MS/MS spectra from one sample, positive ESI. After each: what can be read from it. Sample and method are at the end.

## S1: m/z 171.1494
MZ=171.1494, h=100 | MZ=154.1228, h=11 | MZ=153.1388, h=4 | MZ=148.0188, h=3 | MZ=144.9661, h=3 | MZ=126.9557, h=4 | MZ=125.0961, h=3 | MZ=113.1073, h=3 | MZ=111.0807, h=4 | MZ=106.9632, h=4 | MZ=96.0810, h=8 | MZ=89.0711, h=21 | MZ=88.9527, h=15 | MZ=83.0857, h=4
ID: Ion C9H19N2O+, likely [M+H]+ of C9H18N2O; structure open. (p = 0.91). RT 27 s.
Fragment ions: 83.0857 C6H11+; 89.0711 C3H9N2O+; 96.0810 C6H10N+; 111.0807 C7H11O+; 113.1073 C6H13N2+; 125.0961 C8H13O+; 153.1388 C9H17N2+; 154.1228 C9H16NO+; 171.1494 precursor

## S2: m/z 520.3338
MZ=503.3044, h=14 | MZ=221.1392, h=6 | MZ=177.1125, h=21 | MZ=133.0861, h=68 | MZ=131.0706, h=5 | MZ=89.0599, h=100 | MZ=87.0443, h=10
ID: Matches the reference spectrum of undecaethylene glycol. Formula C22H46O12, ion [M+NH4]+, structure OCCOCCOCCOCCOCCOCCOCCOCCOCCOCCOCCO. RT 142 s.
Fragment ions: 87.0443 C4H7O2+; 89.0599 C4H9O2+ from *CCOCCO; 131.0706 C6H11O3+; 133.0861 C6H13O3+ from *CCOCCOCCO; 177.1125 C8H17O4+ from *CCOCCOCCOCCO; 221.1392 C10H21O5+ from *CCOCCOCCOCCOCCO

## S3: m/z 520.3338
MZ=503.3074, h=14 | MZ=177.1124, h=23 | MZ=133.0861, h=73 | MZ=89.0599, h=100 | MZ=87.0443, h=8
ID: [M+NH4]+ of undecaethylene glycol (C22H46O12); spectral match. C(CO)OCCOCCOCCOCCOCCOCCOCCOCCOCCOCCO. RT 147 s.
Fragment ions: 87.0443 C4H7O2+; 89.0599 C4H9O2+ from *CCOCCO; 133.0861 C6H13O3+ from *CCOCCOCCO; 177.1124 C8H17O4+ from *CCOCCOCCOCCO; 503.3074 C22H47O12+

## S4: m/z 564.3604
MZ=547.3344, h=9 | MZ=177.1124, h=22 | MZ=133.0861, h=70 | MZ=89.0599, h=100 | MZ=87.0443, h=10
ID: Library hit: dodecaethylene glycol; C24H50O13; [M+NH4]+; OCCOCCOCCOCCOCCOCCOCCOCCOCCOCCOCCOCCO. RT 159 s.
Fragment ions: 87.0443 C4H7O2+; 89.0599 C4H9O2+ from *CCOCCO; 133.0861 C6H13O3+ from *CCOCCOCCO; 177.1124 C8H17O4+ from *CCOCCOCCOCCO; 547.3344 C24H51O13+

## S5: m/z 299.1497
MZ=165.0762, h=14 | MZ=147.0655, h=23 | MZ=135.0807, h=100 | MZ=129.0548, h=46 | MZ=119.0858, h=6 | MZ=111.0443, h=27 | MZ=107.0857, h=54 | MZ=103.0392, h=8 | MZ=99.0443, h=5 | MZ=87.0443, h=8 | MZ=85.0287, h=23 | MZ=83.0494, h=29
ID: Ion C15H23O6+, likely [M+H]+ of C15H22O6; structure open. (p = 0.98). RT 168 s.
Structure candidates for C15H22O6 [M+H]+, most likely first: Cc1ccc(C2OCC(O)C(C(O)C(O)CO)O2)cc1C (0.17); Cc1ccc(C2OC(CO)C(O)C(C(O)CO)O2)cc1C (0.08); Cc1ccc(C2OCC(O)C(C(O)C(O)CO)O2)c(C)c1 (0.06); other (0.69)
Fragment ions: 83.0494 C5H7O+; 85.0287 C4H5O2+; 87.0443 C4H7O2+; 99.0443 C5H7O2+; 103.0392 C4H7O3+; 107.0857 C8H11+; 111.0443 C6H7O2+; 119.0858 C9H11+; 129.0548 C6H9O3+; 135.0807 C9H11O+; 147.0655 C6H11O4+; 165.0762 C6H13O5+

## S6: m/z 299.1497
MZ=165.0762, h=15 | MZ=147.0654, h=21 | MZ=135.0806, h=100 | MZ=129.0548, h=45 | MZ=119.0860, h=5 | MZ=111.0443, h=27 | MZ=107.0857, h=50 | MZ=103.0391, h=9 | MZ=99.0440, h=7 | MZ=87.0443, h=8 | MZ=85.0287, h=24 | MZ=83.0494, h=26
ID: Ion C15H23O6+, likely [M+H]+ of C15H22O6; structure open. (p = 0.98). RT 179 s.
Structure candidates for C15H22O6 [M+H]+, most likely first: Cc1ccc(C2OCC(O)C(C(O)C(O)CO)O2)cc1C (0.17); Cc1ccc(C2OC(CO)C(O)C(C(O)CO)O2)cc1C (0.08); Cc1ccc(C2OCC(O)C(C(O)C(O)CO)O2)c(C)c1 (0.06); other (0.69)
Fragment ions: 83.0494 C5H7O+; 85.0287 C4H5O2+; 87.0443 C4H7O2+; 99.0440 C5H7O2+; 103.0391 C4H7O3+; 107.0857 C8H11+; 111.0443 C6H7O2+; 119.0860 C9H11+; 129.0548 C6H9O3+; 135.0806 C9H11O+; 147.0654 C6H11O4+; 165.0762 C6H13O5+

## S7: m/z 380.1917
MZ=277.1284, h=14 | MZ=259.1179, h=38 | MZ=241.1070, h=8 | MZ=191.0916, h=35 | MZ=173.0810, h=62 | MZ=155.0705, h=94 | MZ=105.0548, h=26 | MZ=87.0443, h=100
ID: Ion C16H30NO9+, likely [M+NH4]+ of C16H26O9; structure open. (p = 1.00). RT 193 s.
Structure candidates for C16H26O9 [M+NH4]+, most likely first: CC(O)CC(=O)OC(C)CC(=O)OC(C)CC(=O)OC(C)CC(=O)O (0.52); other (0.48)
Fragment ions: 87.0443 C4H7O2+; 105.0548 C4H9O3+; 155.0705 C8H11O3+; 173.0810 C8H13O4+; 191.0916 C8H15O5+; 259.1179 C12H19O6+; 277.1284 C12H21O7+

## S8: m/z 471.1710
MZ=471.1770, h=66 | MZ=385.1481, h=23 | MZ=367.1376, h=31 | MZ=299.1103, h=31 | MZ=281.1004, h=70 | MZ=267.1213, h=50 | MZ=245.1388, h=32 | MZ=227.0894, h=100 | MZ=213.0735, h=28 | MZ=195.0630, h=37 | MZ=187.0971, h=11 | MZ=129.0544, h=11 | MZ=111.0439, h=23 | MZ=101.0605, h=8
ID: No confident match or formula. RT 214 s.

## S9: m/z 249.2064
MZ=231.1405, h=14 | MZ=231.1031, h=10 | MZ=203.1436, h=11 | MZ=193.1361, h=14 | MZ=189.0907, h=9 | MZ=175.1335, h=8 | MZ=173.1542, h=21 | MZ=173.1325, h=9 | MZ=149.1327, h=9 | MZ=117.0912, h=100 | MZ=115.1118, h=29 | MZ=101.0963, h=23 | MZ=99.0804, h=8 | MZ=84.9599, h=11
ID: Ion C13H29O4+, likely [M+H]+ of C13H28O4; structure open. (p = 0.95). RT 219 s.
Fragment ions: 99.0804 C6H11O+; 101.0963 C6H13O+; 115.1118 C7H15O+; 117.0912 C6H13O2+; 149.1327 C11H17+; 173.1542 C10H21O2+; 175.1335 C9H19O3+

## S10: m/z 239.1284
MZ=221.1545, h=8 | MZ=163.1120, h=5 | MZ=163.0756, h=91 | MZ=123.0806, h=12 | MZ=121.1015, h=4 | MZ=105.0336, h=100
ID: Ion C13H19O4+, likely [M+H]+ of C13H18O4; structure open. (p = 0.96). RT 221 s.
Fragment ions: 105.0336 C7H5O+; 121.1015 C9H13+; 123.0806 C8H11O+; 163.0756 C10H11O2+; 163.1120 C11H15O+

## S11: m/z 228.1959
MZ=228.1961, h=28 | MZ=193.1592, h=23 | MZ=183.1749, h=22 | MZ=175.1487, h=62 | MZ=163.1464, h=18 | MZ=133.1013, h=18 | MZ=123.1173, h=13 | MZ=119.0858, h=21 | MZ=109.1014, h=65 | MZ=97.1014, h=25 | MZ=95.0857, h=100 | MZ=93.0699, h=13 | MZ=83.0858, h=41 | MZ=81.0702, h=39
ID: The ion is C13H26NO2+. Likely class: Fatty Acyls. (p = 1.00). RT 223 s.
Fragment ions: 81.0702 C6H9+; 83.0858 C6H11+; 93.0699 C7H9+; 95.0857 C7H11+; 97.1014 C7H13+; 109.1014 C8H13+; 119.0858 C9H11+; 123.1173 C9H15+; 133.1013 C10H13+; 175.1487 C13H19+; 183.1749 C12H23O+; 193.1592 C13H21O+; 228.1961 precursor

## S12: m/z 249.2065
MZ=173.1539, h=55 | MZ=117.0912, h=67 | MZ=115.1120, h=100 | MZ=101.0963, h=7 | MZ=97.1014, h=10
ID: The ion is C13H29O4+. (p = 1.00). RT 225 s.
Fragment ions: 97.1014 C7H13+; 101.0963 C6H13O+; 115.1120 C7H15O+; 117.0912 C6H13O2+; 173.1539 C10H21O2+

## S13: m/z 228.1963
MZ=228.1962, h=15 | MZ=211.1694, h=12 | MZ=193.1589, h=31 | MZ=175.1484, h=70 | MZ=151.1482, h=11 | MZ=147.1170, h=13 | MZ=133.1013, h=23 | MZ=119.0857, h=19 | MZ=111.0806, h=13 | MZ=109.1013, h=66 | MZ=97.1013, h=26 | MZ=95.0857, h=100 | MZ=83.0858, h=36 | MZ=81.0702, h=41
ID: The ion is C13H26NO2+. (p = 1.00). RT 228 s.
Fragment ions: 81.0702 C6H9+; 83.0858 C6H11+; 95.0857 C7H11+; 97.1013 C7H13+; 109.1013 C8H13+; 111.0806 C7H11O+; 119.0857 C9H11+; 133.1013 C10H13+; 147.1170 C11H15+; 151.1482 C11H19+; 175.1484 C13H19+; 193.1589 C13H21O+; 211.1694 C13H23O2+; 228.1962 precursor

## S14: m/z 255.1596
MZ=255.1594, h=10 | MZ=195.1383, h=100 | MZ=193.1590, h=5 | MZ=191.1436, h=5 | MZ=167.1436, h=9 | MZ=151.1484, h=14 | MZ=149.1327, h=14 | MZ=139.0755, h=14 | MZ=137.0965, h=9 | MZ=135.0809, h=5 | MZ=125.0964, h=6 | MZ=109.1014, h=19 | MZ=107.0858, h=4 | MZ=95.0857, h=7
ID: The ion is C14H23O4+. (p = 0.99). RT 230 s.
Fragment ions: 95.0857 C7H11+; 107.0858 C8H11+; 109.1014 C8H13+; 125.0964 C8H13O+; 135.0809 C9H11O+; 137.0965 C9H13O+; 139.0755 C8H11O2+; 149.1327 C11H17+; 151.1484 C11H19+; 167.1436 C11H19O+; 191.1436 C13H19O+; 193.1590 C13H21O+; 195.1383 C12H19O2+; 255.1594 precursor

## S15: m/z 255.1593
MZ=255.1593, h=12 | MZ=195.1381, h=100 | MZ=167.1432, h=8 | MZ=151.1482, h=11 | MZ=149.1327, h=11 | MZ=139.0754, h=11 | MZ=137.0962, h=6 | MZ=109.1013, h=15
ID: The ion is C14H23O4+. (p = 0.99). RT 236 s.
Fragment ions: 109.1013 C8H13+; 137.0962 C9H13O+; 139.0754 C8H11O2+; 149.1327 C11H17+; 151.1482 C11H19+; 167.1432 C11H19O+; 195.1381 C12H19O2+; 255.1593 precursor

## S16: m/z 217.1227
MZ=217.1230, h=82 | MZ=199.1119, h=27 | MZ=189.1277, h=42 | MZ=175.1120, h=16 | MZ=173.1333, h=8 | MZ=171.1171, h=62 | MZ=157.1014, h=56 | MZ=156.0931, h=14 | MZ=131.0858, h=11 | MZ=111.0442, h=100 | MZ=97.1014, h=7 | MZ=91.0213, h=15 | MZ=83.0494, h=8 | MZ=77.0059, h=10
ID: The ion is C14H17O2+. (p = 1.00). RT 238 s.
Fragment ions: 83.0494 C5H7O+; 97.1014 C7H13+; 111.0442 C6H7O2+; 131.0858 C10H11+; 156.0931 C12H12+•; 157.1014 C12H13+; 171.1171 C13H15+; 173.1333 C13H17+; 175.1120 C12H15O+; 189.1277 C13H17O+; 199.1119 C14H15O+; 217.1230 precursor

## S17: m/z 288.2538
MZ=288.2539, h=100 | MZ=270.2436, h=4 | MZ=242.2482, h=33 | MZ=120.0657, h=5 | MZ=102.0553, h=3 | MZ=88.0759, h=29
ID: Ion C16H34NO3+, likely [M+H]+ of C16H33NO3; structure open. (p = 0.98). RT 242 s.
Structure candidates for C16H33NO3 [M+H]+, most likely first: 2-[dodecyl(2-hydroxyethyl)amino]acetic acid, CCCCCCCCCCCCN(CCO)CC(=O)O (0.12); other (0.88)
Fragment ions: 88.0759 C4H10NO+; 102.0553 C4H8NO2+; 120.0657 C4H10NO3+; 242.2482 C15H32NO+; 270.2436 C16H32NO2+; 288.2539 precursor

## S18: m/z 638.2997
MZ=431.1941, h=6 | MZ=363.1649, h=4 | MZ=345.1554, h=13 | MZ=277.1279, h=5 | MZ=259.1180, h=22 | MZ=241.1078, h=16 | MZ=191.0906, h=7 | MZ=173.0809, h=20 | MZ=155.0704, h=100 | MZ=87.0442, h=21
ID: Ion C28H48NO15+, likely [M+NH4]+ of C28H44O15; structure open. (p = 1.00). RT 245 s.
Structure candidates for C28H44O15 [M+NH4]+, most likely first: CC(O)CC(=O)OC(C)CC(=O)OC(C)CC(=O)OC(C)CC(=O)OC(C)CC(=O)OC(C)CC(=O)OC(C)CC(=O)O (0.54); other (0.46)
Fragment ions: 87.0442 C4H7O2+; 155.0704 C8H11O3+; 173.0809 C8H13O4+; 241.1078 C12H17O5+; 259.1180 C12H19O6+; 277.1279 C12H21O7+; 345.1554 C16H25O8+; 363.1649 C16H27O9+

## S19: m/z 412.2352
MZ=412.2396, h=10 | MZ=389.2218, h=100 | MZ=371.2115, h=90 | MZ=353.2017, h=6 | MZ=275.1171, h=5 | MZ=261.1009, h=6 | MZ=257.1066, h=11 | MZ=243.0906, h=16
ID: Unknown. RT 246 s.

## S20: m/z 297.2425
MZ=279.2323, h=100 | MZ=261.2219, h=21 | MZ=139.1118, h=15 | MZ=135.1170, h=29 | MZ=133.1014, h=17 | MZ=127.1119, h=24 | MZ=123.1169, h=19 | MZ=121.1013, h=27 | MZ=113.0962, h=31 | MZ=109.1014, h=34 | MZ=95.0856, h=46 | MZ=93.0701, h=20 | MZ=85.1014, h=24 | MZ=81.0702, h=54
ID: The ion is C18H33O3+. (p = 1.00). RT 246 s.
Fragment ions: 81.0702 C6H9+; 85.1014 C6H13+; 93.0701 C7H9+; 95.0856 C7H11+; 109.1014 C8H13+; 113.0962 C7H13O+; 121.1013 C9H13+; 123.1169 C9H15+; 127.1119 C8H15O+; 133.1014 C10H13+; 135.1170 C10H15+; 139.1118 C9H15O+; 261.2219 C18H29O+; 279.2323 C18H31O2+

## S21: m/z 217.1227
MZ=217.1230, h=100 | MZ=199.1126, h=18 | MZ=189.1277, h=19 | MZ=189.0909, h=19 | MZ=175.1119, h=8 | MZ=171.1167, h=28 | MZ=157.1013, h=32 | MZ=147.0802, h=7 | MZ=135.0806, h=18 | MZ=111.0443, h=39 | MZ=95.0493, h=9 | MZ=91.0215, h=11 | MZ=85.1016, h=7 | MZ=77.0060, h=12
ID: The ion is C14H17O2+. (p = 0.99). RT 248 s.
Fragment ions: 85.1016 C6H13+; 95.0493 C6H7O+; 111.0443 C6H7O2+; 135.0806 C9H11O+; 147.0802 C10H11O+; 157.1013 C12H13+; 171.1167 C13H15+; 175.1119 C12H15O+; 189.0909 C12H13O2+; 189.1277 C13H17O+; 199.1126 C14H15O+; 217.1230 precursor

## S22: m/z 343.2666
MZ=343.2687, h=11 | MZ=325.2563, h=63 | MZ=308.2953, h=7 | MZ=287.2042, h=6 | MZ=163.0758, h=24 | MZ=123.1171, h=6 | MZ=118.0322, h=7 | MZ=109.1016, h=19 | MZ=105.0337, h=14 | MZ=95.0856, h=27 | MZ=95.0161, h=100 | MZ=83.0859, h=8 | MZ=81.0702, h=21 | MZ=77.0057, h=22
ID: Tentative composition C20H39O2S+. (p = 0.76). RT 256 s.
Fragment ions: 77.0057 C2H5OS+; 81.0702 C6H9+; 83.0859 C6H11+; 95.0161 C2H7O2S+; 95.0856 C7H11+; 109.1016 C8H13+; 123.1171 C9H15+; 287.2042 C16H31O2S+; 325.2563 C20H37OS+; 343.2687 precursor

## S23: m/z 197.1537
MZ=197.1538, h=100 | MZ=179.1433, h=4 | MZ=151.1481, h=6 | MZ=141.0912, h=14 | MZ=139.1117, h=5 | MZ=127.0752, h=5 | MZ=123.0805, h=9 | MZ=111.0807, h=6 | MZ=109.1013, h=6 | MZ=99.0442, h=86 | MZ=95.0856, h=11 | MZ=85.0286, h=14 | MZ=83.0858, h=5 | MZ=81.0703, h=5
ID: The ion is C12H21O2+. (p = 1.00). RT 262 s.
Fragment ions: 81.0703 C6H9+; 83.0858 C6H11+; 85.0286 C4H5O2+; 95.0856 C7H11+; 99.0442 C5H7O2+; 109.1013 C8H13+; 111.0807 C7H11O+; 123.0805 C8H11O+; 127.0752 C7H11O2+; 139.1117 C9H15O+; 141.0912 C8H13O2+; 151.1481 C11H19+; 179.1433 C12H19O+; 197.1538 precursor

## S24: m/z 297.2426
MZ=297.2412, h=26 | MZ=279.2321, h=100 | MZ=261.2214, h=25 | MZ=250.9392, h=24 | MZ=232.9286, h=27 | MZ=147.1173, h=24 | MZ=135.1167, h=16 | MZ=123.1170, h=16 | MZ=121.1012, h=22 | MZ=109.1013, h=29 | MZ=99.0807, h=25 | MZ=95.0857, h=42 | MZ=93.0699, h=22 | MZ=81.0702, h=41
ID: The ion is C18H33O3+. (p = 1.00). RT 270 s.
Fragment ions: 81.0702 C6H9+; 93.0699 C7H9+; 95.0857 C7H11+; 99.0807 C6H11O+; 109.1013 C8H13+; 121.1012 C9H13+; 123.1170 C9H15+; 135.1167 C10H15+; 147.1173 C11H15+; 261.2214 C18H29O+; 279.2321 C18H31O2+; 297.2412 precursor

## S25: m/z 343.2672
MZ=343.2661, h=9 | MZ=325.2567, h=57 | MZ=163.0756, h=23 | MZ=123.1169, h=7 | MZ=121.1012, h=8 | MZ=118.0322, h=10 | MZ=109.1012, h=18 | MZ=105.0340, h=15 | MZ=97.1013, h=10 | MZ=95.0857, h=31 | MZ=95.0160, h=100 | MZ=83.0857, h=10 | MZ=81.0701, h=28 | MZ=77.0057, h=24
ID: Tentative composition C20H39O2S+. (p = 0.76). RT 271 s.
Fragment ions: 77.0057 C2H5OS+; 81.0701 C6H9+; 83.0857 C6H11+; 95.0160 C2H7O2S+; 95.0857 C7H11+; 97.1013 C7H13+; 109.1012 C8H13+; 121.1012 C9H13+; 123.1169 C9H15+; 325.2567 C20H37OS+; 343.2661 precursor

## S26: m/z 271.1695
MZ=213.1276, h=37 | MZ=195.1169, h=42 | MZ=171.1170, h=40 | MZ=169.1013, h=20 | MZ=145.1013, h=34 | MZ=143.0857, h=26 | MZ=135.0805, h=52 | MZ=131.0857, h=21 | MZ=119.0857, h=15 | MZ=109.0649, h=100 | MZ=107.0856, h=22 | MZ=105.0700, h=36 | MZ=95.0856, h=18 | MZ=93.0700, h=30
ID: The ion is C18H23O2+. (p = 0.99). RT 273 s.
Fragment ions: 93.0700 C7H9+; 95.0856 C7H11+; 105.0700 C8H9+; 107.0856 C8H11+; 109.0649 C7H9O+; 119.0857 C9H11+; 131.0857 C10H11+; 135.0805 C9H11O+; 143.0857 C11H11+; 145.1013 C11H13+; 169.1013 C13H13+; 171.1170 C13H15+; 195.1169 C15H15+; 213.1276 C15H17O+

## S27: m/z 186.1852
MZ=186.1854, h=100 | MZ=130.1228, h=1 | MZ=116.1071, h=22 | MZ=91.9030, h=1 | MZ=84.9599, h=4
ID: Ion C11H24NO+, likely [M+H]+ of C11H23NO; structure open. (p = 0.97). RT 275 s.
Structure candidates for C11H23NO [M+H]+, most likely first: CCC(C)CNC(=O)C(C)C(C)C (in silico) (0.20); 3-methyl-N-(2-methylbutyl)pentanamide, CCC(C)CNC(=O)CC(C)CC (0.05); N-[(2S)-2-methylbutyl]hexanamide, CCCCCC(=O)NCC(C)CC (0.05); N-pentylhexanamide, CCCCCNC(=O)CCCCC (0.03); other (0.67)
Fragment ions: 116.1071 C6H14NO+; 130.1228 C7H16NO+; 186.1854 precursor

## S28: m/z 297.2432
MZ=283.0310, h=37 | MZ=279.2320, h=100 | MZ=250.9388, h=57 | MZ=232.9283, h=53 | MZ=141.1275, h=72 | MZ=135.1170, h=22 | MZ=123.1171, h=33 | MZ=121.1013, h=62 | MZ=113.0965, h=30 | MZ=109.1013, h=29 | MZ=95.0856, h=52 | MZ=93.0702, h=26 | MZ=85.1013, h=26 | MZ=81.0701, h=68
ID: The ion is C18H33O3+. (p = 1.00). RT 280 s.
Fragment ions: 81.0701 C6H9+; 85.1013 C6H13+; 93.0702 C7H9+; 95.0856 C7H11+; 109.1013 C8H13+; 113.0965 C7H13O+; 121.1013 C9H13+; 123.1171 C9H15+; 135.1170 C10H15+; 141.1275 C9H17O+; 279.2320 C18H31O2+

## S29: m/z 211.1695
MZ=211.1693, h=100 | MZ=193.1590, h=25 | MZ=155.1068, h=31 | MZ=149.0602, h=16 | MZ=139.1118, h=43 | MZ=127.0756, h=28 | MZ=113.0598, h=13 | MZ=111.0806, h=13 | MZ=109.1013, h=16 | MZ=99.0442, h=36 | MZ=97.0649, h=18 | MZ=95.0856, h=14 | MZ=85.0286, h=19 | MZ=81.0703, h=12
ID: The ion is C13H23O2+. (p = 1.00). RT 282 s.
Fragment ions: 81.0703 C6H9+; 85.0286 C4H5O2+; 95.0856 C7H11+; 97.0649 C6H9O+; 99.0442 C5H7O2+; 109.1013 C8H13+; 111.0806 C7H11O+; 113.0598 C6H9O2+; 127.0756 C7H11O2+; 139.1118 C9H15O+; 155.1068 C9H15O2+; 193.1590 C13H21O+; 211.1693 precursor

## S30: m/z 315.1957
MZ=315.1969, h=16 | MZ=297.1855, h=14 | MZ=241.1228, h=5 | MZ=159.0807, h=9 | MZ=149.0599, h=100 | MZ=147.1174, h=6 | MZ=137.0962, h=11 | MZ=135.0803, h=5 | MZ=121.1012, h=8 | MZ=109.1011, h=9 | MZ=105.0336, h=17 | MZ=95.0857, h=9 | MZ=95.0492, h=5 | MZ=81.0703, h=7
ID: The ion is C20H27O3+. (p = 1.00). RT 283 s.
Fragment ions: 81.0703 C6H9+; 95.0492 C6H7O+; 95.0857 C7H11+; 105.0336 C7H5O+; 109.1011 C8H13+; 121.1012 C9H13+; 135.0803 C9H11O+; 137.0962 C9H13O+; 147.1174 C11H15+; 149.0599 C9H9O2+; 159.0807 C11H11O+; 241.1228 C16H17O2+; 297.1855 C20H25O2+; 315.1969 precursor

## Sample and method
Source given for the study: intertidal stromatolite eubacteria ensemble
Instrument: Q Exactive
Preparation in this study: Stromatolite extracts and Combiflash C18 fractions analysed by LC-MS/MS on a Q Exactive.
Sample metadata: setting: intertidal pool
Project: South African Stromatolites 03/18 Scoenmakerskop
